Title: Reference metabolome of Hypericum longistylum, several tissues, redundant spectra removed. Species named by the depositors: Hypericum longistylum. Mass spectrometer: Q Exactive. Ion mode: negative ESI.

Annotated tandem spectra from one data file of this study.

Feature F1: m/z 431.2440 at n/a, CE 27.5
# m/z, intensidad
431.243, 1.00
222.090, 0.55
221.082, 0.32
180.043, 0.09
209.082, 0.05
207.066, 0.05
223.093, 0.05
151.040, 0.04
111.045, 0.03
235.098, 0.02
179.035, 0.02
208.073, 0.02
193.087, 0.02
Best ion formula, uncertain: C25H35O6-.

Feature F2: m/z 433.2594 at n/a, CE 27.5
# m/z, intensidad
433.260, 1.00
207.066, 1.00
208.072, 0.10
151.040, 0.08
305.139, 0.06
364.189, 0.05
Fragments: 207.066 C11H11O4-, 151.040 C8H7O3-. Likely formula C25H38O6 ([M-H]-, ion C25H37O6-). Class: Prenol lipids.

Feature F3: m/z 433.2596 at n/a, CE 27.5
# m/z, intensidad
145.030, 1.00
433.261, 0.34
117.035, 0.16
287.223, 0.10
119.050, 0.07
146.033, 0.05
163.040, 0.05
Likely formula C25H38O6 ([M-H]-, ion C25H37O6-).
Candidates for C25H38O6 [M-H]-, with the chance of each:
- O=C(O)CCCCCCCC(O)CCCCCCCOC(=O)C=Cc1ccc(O)cc1 (in silico), p=0.04
- O=C(O)CCCCCCCCC(O)CCCCCCOC(=O)C=Cc1ccc(O)cc1 (in silico), p=0.04
- O=C(O)CCCCCCCCC(CCCCCCO)OC(=O)C=Cc1ccc(O)cc1 (in silico), p=0.03
- other, p=0.89

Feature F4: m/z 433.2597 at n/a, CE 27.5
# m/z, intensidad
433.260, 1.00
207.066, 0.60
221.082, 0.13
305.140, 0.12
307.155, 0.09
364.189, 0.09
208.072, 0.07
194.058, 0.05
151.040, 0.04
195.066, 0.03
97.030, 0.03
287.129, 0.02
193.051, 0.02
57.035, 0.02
Likely formula C25H38O6 ([M-H]-, ion C25H37O6-). Class: Prenol lipids.

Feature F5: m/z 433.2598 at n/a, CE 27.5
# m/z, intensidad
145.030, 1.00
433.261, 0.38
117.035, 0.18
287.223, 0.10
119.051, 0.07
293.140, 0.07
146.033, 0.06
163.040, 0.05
Likely formula C25H38O6 ([M-H]-, ion C25H37O6-).
Candidates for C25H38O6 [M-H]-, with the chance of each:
- O=C(O)CCCCCCCC(O)CCCCCCCOC(=O)C=Cc1ccc(O)cc1 (in silico), p=0.04
- O=C(O)CCCCCCCCC(O)CCCCCCOC(=O)C=Cc1ccc(O)cc1 (in silico), p=0.04
- O=C(O)CCCCCCCCC(CCCCCCO)OC(=O)C=Cc1ccc(O)cc1 (in silico), p=0.03
- other, p=0.89

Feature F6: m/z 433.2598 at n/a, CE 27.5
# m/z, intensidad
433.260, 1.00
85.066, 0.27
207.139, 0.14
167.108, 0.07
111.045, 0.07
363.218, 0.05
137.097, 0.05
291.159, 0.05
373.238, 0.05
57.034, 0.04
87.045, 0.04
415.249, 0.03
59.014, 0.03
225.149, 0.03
Assigned ions: 363.218 C21H31O5-, 207.139 C13H19O2-, 167.108 C10H15O2-, 137.097 C9H13O-, 111.045 C6H7O2-, 85.066 C5H9O-. Composition C25H37O6-; not identified further.

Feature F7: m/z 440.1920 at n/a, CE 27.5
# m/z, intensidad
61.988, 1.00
The ion is best explained as C21H30NO9-.

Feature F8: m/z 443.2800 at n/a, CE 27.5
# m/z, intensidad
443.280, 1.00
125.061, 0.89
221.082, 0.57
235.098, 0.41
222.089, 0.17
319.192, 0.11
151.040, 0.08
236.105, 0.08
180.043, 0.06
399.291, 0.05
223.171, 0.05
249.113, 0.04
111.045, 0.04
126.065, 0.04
Likely formula C27H40O5 ([M-H]-, ion C27H39O5-).
Candidates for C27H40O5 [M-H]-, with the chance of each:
- CCC(C)C(=O)C1=C(O)C(C)=C2OC(C(C)(C)O)CC2(CC=C(C)CCC=C(C)C)C1=O, p=0.08
- C=C(C)C1CCC(C)(O)C1CC1=C(O)C(C)(CC=C(C)C)C(=O)C(C(=O)C(C)CC)=C1O, p=0.08
- other, p=0.84
